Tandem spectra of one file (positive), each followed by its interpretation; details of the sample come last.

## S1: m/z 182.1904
#1 182.1906(100) precursor
#2 100.1122(13) C6H14N+ (loss of C6H10)
#3 124.0758(10)
#4 83.0858(7) C6H11+ (loss of C6H13N)
#5 139.0333(2)
#6 112.9669(1)
#7 130.9772(1)
#8 117.9978(1)
#9 116.9657(1)
#10 130.0469(1)
#11 139.9814(1)
#12 99.9874(1)
#13 112.0756(1)
#14 97.9912(1)
#15 150.1270(1)
#16 121.1018(1)
Composition C12H24N+; not identified further. Estimated probability 0.99. RT = 218 s

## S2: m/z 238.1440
#1 238.1440(100) precursor
#2 164.1072(87) C10H14NO+ (loss of C3H6O2)
#3 119.0857(14) C9H11+
#4 146.0964(14) C10H12N+ (loss of C3H8O3)
#5 120.0807(11) C8H10N+
#6 220.1344(10)
#7 147.0806(8) C10H11O+ (loss of C3H9NO2)
#8 220.1705(7)
#9 91.0542(7) C7H7+
#10 182.1181(5) C10H16NO2+ (loss of C3H4O)
#11 93.0700(4) C7H9+
#12 98.0601(4) C5H8NO+
#13 80.0499(3)
#14 86.0966(3)
#15 121.0645(3)
#16 194.1173(3)
#17 197.1173(3)
#18 179.1073(3)
#19 107.0858(3)
#20 215.0592(3)
#21 173.9785(3)
#22 79.0547(2)
#23 221.1180(2)
#24 170.0260(2)
Composition C13H20NO3+; not identified further. Estimated probability 1.00. RT = 247 s

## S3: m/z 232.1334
#1 232.1335(100) precursor
#2 144.0808(13) C10H10N+ (loss of C4H8O2)
#3 118.0652(13) C8H8N+
#4 208.9548(1)
#5 179.1069(1) C11H15O2+ (loss of C3H3N)
#6 95.0852(1) C7H11+
#7 151.1117(1) C10H15O+ (loss of C4H3NO)
Likely formula C14H17NO2 ([M+H]+, ion C14H18NO2+). Estimated probability 0.95. RT = 290 s.
Chance of each structure for C14H17NO2 [M+H]+: propyl 2-(1H-indol-3-yl)propanoate, CCCOC(=O)C(C)c1c[nH]c2ccccc12: 0.11; ethyl 3-(1H-indol-3-yl)butanoate, CCOC(=O)CC(C)c1c[nH]c2ccccc12: 0.06; none of these: 0.83

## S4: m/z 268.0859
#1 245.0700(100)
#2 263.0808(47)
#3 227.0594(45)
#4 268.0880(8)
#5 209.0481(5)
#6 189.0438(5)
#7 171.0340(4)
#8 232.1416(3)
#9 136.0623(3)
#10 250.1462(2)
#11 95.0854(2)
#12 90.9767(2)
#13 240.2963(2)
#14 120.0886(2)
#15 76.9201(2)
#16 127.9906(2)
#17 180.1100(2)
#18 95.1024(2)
No confident match or formula. RT = 321 s

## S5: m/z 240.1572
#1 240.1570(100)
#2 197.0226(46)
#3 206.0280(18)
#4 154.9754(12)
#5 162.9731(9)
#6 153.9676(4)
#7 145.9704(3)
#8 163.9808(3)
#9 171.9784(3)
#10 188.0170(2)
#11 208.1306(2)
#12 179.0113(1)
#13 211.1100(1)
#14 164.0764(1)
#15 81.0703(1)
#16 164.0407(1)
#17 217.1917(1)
Unassigned. RT = 347 s

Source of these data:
Source given for the study: environmental samples
Acquired on: Q Exactive
Material: aerosol filter extract
Title: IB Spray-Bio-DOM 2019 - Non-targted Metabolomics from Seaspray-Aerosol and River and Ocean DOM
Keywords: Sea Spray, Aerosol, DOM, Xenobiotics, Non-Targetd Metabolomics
